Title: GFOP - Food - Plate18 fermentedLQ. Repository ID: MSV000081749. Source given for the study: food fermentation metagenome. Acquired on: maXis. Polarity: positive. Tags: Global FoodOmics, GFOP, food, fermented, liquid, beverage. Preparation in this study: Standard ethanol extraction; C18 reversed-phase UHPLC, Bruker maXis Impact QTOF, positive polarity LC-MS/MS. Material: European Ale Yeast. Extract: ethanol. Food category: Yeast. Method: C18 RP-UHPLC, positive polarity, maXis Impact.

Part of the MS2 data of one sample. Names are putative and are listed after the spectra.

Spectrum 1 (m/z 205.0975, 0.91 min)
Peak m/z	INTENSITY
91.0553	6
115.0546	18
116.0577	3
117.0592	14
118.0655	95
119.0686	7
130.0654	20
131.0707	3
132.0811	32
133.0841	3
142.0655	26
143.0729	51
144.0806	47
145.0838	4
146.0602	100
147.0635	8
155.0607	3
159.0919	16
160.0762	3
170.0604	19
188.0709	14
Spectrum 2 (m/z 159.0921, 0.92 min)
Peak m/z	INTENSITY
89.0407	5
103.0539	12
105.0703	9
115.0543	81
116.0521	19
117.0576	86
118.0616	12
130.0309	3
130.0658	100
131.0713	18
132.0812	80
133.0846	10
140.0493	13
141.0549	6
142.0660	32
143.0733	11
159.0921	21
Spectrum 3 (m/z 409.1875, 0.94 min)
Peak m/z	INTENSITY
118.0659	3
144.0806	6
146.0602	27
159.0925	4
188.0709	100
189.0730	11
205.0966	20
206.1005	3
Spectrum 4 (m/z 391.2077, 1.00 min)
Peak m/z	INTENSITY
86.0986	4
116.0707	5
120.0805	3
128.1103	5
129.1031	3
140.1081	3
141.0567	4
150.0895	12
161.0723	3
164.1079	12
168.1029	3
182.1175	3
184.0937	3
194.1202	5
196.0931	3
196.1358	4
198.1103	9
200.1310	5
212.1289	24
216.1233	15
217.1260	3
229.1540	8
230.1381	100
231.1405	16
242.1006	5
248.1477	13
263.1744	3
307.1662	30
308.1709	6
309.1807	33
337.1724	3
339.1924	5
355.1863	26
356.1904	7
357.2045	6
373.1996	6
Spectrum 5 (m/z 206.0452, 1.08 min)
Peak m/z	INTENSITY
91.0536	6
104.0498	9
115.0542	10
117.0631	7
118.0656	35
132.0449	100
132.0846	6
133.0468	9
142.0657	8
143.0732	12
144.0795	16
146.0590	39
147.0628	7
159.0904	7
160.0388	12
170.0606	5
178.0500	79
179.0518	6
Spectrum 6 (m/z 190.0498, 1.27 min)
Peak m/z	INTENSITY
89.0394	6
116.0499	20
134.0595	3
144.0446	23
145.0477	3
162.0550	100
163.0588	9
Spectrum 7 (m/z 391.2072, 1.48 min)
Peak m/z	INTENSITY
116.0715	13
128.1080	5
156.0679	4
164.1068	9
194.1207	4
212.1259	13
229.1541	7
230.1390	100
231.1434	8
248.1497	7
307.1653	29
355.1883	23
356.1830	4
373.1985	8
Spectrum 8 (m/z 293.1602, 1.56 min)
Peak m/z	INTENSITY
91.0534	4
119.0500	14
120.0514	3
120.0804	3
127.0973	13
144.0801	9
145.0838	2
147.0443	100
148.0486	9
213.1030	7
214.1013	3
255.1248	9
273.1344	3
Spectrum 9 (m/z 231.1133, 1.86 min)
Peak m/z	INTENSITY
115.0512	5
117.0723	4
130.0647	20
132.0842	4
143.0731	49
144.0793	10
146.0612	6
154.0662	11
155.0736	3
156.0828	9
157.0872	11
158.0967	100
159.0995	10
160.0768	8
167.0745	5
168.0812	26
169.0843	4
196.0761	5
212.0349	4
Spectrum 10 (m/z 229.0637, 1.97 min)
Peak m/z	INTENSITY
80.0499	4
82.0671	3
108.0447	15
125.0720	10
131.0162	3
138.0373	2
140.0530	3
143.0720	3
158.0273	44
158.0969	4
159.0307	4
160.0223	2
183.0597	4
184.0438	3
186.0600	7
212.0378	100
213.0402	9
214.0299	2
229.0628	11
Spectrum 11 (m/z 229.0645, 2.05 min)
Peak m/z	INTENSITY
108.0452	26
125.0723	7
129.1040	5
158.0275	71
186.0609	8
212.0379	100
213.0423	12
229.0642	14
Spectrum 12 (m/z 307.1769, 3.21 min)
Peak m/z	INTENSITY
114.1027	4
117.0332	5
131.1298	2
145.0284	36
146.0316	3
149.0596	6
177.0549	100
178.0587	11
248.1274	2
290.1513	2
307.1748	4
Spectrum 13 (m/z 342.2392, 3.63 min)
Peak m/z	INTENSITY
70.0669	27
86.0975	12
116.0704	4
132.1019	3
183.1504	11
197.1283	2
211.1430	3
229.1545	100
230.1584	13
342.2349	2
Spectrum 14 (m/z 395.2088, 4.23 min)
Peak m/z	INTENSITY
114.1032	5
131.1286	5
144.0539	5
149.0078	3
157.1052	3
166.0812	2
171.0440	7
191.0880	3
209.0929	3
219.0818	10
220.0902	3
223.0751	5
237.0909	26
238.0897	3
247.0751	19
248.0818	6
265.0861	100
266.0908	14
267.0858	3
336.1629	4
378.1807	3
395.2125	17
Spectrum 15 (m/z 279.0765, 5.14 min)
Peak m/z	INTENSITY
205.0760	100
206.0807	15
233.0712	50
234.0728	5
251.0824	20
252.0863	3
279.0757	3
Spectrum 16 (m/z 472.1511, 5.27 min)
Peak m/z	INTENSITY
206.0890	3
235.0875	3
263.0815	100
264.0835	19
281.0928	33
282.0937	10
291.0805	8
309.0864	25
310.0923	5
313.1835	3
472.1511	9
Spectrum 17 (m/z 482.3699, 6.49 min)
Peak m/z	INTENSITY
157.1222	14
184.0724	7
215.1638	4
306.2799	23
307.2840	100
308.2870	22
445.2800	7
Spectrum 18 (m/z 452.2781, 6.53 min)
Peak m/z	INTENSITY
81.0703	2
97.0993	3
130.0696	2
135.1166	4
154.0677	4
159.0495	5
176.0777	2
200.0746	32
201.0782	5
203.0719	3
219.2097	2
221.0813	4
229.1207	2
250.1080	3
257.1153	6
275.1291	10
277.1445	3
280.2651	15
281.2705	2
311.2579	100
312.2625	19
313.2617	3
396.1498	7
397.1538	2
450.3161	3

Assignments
1 (205.0975): Neutral formula C11H12N2O2 ([M+H]+); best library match Tryptophan, SMILES OC(=O)C(N)Cc1c[nH]c2ccccc12.
Annotated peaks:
  91.0553 C7H7+
  115.0546 C9H7+ (loss of C2H6N2O2)
  118.0655 C8H8N+ from *c1c[nH]c2ccccc12
  130.0654 C9H8N+ indolylmethyl (quinolinium)
  132.0811 C9H10N+ from *Cc1c[nH]c2ccccc12
  142.0655 C10H8N+ (loss of CH5NO2)
  143.0729 C10H9N+•
  144.0806 C10H10N+ (loss of CH3NO2)
  146.0602 C9H8NO+ (loss of C2H5NO)
  159.0919 C10H11N2+ tryptophan immonium
  170.0604 C11H8NO+ (loss of H2O + NH3)
  188.0709 C11H10NO2+ (loss of NH3)
2 (159.0921): Ion C10H11N2+, likely [M+H]+ of C10H10N2; structure open. (p = 0.94).
Annotated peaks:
  103.0539 C8H7+ (loss of C2H4N2)
  105.0703 C8H9+ (loss of C2H2N2)
  115.0543 C9H7+ (loss of CH4N2)
  117.0576 C8H7N+•
  130.0658 C9H8N+ (loss of CH3N)
  132.0812 C9H10N+ (loss of HCN)
  142.0660 C10H8N+ (loss of NH3)
  143.0733 C10H9N+•
  159.0921 C10H11N2+ (precursor)
Structure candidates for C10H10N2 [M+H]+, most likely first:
  1,2,3,4-tetrahydropyrrolo[2,3-b]indole, c1ccc2c3c([nH]c2c1)NCC3 (39%)
  3-(aziridin-2-yl)-1H-indole, c1ccc2c(C3CN3)c[nH]c2c1 (10%)
  2-(1H-indol-3-yl)ethanimine, N=CCc1c[nH]c2ccccc12 (6%)
  something else (45%)
3 (409.1875): Ion formula C22H25N4O4+; adduct and structure open. (p = 0.99).
Annotated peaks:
  144.0806 C10H10N+
  146.0602 C9H8NO+
  159.0925 C10H11N2+
  188.0709 C11H10NO2+
  205.0966 C11H13N2O2+
Structure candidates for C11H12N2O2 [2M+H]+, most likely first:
  Tryptophan, NC(Cc1c[nH]c2ccccc12)C(=O)O (30%)
  something else (70%)
4 (391.2077): Ion C17H31N2O8+, likely [M+H]+ of C17H30N2O8; structure open. Class: Carboxylic acids and derivatives. (p = 0.92).
Annotated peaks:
  116.0707 C5H10NO2+
  164.1079 C10H14NO+
  212.1289 C11H18NO3+
  216.1233 C10H18NO4+
  229.1540 C11H21N2O3+
  230.1381 C11H20NO4+
  307.1662 C16H23N2O4+ (loss of CH8O4)
  309.1807 C16H25N2O4+ (loss of CH6O4)
  355.1863 C17H27N2O6+ (loss of 2 H2O)
  373.1996 C17H29N2O7+ (loss of H2O)
Structure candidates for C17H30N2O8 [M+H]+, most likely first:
  CC(C)CC(NCC(=O)C(O)C(O)C(O)CO)C(=O)N1CCCC1C(=O)O (in silico) (17%)
  CCC(C)C(NCC(=O)C(O)C(O)C(O)CO)C(=O)N1CCCC1C(=O)O (in silico) (3%)
  something else (80%)
5 (206.0452): Ion C10H8NO4+, likely [M+H]+ of C10H7NO4; structure open. (p = 0.98).
Annotated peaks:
  91.0536 C7H7+
  104.0498 C7H6N+
  115.0542 C9H7+ (loss of CHNO4)
  118.0656 C8H8N+ (loss of C2O4)
  132.0449 C8H6NO+ (loss of C2H2O3)
  160.0388 C9H6NO2+ (loss of CH2O2)
  178.0500 C9H8NO3+ (loss of CO)
Structure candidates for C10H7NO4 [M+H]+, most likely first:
  xanthurenic acid, O=C(O)c1cc(O)c2cccc(O)c2n1 (23%)
  3-hydroxykynurenic acid, O=C(O)c1[nH]c2ccccc2c(=O)c1O (3%)
  something else (74%)
6 (190.0498): Putatively Kynurenic acid (C10H7NO3, [M+H]+): O=C(O)c1cc(=O)c2ccccc2[nH]1 The isomer 1-oxo-1,2-dihydroisoquinoline-3-carboxylic acid (O=C(O)c1cc2ccccc2c(=O)[nH]1) fits about as well.
Annotated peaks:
  89.0394 C7H5+
  116.0499 C8H6N+ (loss of C2H2O3)
  134.0595 C8H8NO+ (loss of C2O2)
  144.0446 C9H6NO+ (loss of CH2O2)
  162.0550 C9H8NO2+ (loss of CO)
7 (391.2072): Ion C17H31N2O8+, likely [M+H]+ of C17H30N2O8; structure open.
Annotated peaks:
  116.0715 C5H10NO2+
  128.1080 C7H14NO+
  164.1068 C10H14NO+
  229.1541 C11H21N2O3+
  230.1390 C11H20NO4+
  248.1497 C11H22NO5+
  307.1653 C16H23N2O4+ (loss of CH8O4)
  355.1883 C17H27N2O6+ (loss of 2 H2O)
  373.1985 C17H29N2O7+ (loss of H2O)
Structure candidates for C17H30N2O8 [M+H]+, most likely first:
  CC(C)CC(NCC(=O)C(O)C(O)C(O)CO)C(=O)N1CCCC1C(=O)O (in silico) (17%)
  CCC(C)C(NCC(=O)C(O)C(O)C(O)CO)C(=O)N1CCCC1C(=O)O (in silico) (3%)
  something else (80%)
8 (293.1602): Ion C14H21N4O3+, likely [M+H]+ of C14H20N4O3; structure open. (p = 0.94).
Annotated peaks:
  119.0500 C8H7O+
  127.0973 C5H11N4+
  144.0801 C10H10N+
  147.0443 C9H7O2+
  213.1030 C13H13N2O+ (loss of CH8N2O2)
Structure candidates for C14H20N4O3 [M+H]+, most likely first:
  N=C(N)NCC(O)CCNC(=O)C=Cc1ccc(O)cc1 (27%)
  NC(N)=NCCC(O)CNC(=O)C=Cc1ccc(O)cc1 (4%)
  something else (69%)
9 (231.1133): Tetrahydroharman-3-carboxylic acid, C13H14N2O2, [M+H]+, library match (level 2). SMILES CC1NC(C(=O)O)Cc2c1[nH]c1ccccc21 No standard was run, so an isomer is possible.
Annotated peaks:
  130.0647 C9H8N+ indolylmethyl (quinolinium)
  143.0731 C10H9N+•
  146.0612 C9H8NO+ (loss of C4H7NO)
  154.0662 C11H8N+ (loss of C2H7NO2)
  158.0967 C11H12N+ (loss of C2H3NO2)
  168.0812 C12H10N+ (loss of CH5NO2)
  196.0761 C13H10NO+ (loss of H2O + NH3)
10 (229.0637): Ion C9H13N2O3S+, likely [M+H]+ of C9H12N2O3S; structure open. (p = 0.93).
Annotated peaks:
  108.0447 C6H6NO+
  125.0720 C6H9N2O+
  158.0273 C6H8NO2S+ (loss of C3H5NO)
  212.0378 C9H10NO3S+ (loss of NH3)
  229.0628 C9H13N2O3S+ (precursor)
11 (229.0645): Ion C9H13N2O3S+, likely [M+H]+ of C9H12N2O3S; structure open.
Annotated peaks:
  108.0452 C6H6NO+
  158.0275 C6H8NO2S+ (loss of C3H5NO)
  212.0379 C9H10NO3S+ (loss of NH3)
  229.0642 C9H13N2O3S+ (precursor)
12 (307.1769): C15H22N4O3, [M+H]+: Feruloyl agmatine or an isomer (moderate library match). COc1cc(C=CC(=O)NCCCCN=C(N)N)ccc1O.
Annotated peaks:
  114.1027 C5H12N3+
  117.0332 C8H5O+
  131.1298 C5H15N4+
  145.0284 C9H5O2+
  149.0596 C9H9O2+
  177.0549 C10H9O3+
  290.1513 C15H20N3O3+ (loss of NH3)
  307.1748 C15H23N4O3+ (precursor)
13 (342.2392): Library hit: diprotin A; C17H31N3O4; [M+H]+; CCC(C)C(N)C(=O)N1CCCC1C(=O)NC(C(=O)O)C(C)CC. No standard was run, so an isomer is possible.
Annotated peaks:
  86.0975 C5H12N+
  116.0704 C5H10NO2+
  132.1019 C6H14NO2+
  183.1504 C10H19N2O+
  229.1545 C11H21N2O3+
14 (395.2088): Ion C22H27N4O3+, likely [M+H]+ of C22H26N4O3; structure open. (p = 0.99).
Annotated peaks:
  114.1032 C5H12N3+
  131.1286 C5H15N4+
  171.0440 C11H7O2+
  219.0818 C16H11O+
  223.0751 C15H11O2+
  237.0909 C16H13O2+
  247.0751 C17H11O2+
  248.0818 C15H10N3O+
  265.0861 C17H13O3+
  395.2125 C22H27N4O3+ (precursor)
Structure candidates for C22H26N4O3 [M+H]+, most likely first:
  NC(N)=NCCCCNC(=O)C=Cc1ccc2c(c1)CC(c1ccc(O)cc1)O2 (7%)
  N=C(N)NCCCCNC(=O)C=Cc1ccc(O)c(C=Cc2ccc(O)cc2)c1 (in silico) (6%)
  N=C(N)NCCCCNC(=O)C(C=Cc1ccc(O)cc1)=Cc1ccc(O)cc1 (in silico) (5%)
  something else (82%)
15 (279.0765): Ion C16H11N2O3+, likely [M+H]+ of C16H10N2O3; structure open.
Annotated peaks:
  205.0760 C14H9N2+ (loss of C2H2O3)
  233.0712 C15H9N2O+ (loss of CH2O2)
  251.0824 C15H11N2O2+ (loss of CO)
  279.0757 C16H11N2O3+ (precursor)
Structure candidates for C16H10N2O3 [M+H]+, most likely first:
  1-(furan-3-yl)-9H-pyrido[3,4-b]indole-3-carboxylic acid, O=C(O)c1cc2c([nH]c3ccccc32)c(-c2ccoc2)n1 (17%)
  Dehydroxymethylflazine, O=C(O)c1cc2c([nH]c3ccccc32)c(-c2ccco2)n1 (15%)
  something else (68%)
16 (472.1511): Ion C26H22N3O6+, likely [M+H]+ of C26H21N3O6; structure open.
Annotated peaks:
  263.0815 C16H11N2O2+
  281.0928 C16H13N2O3+
  309.0864 C17H13N2O4+
  472.1511 C26H22N3O6+ (precursor)
Structure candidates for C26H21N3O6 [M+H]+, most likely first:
  O=C(NC(Cc1ccc(O)cc1)C(=O)O)c1cc2c([nH]c3ccccc32)c(-c2ccc(CO)o2)n1 (in silico) (21%)
  something else (79%)
17 (482.3699): Not annotated.
18 (452.2781): LPE 16:1, C21H42NO7P, [M+H]+; lysophosphatidylethanolamine by its class-specific fragments. Double-bond position and branching are not determined.
Annotated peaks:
  135.1166 C10H15+
  221.0813 C12H13O4+
  257.1153 C9H22O6P+
  280.2651 C18H34NO+
  311.2579 C19H35O3+
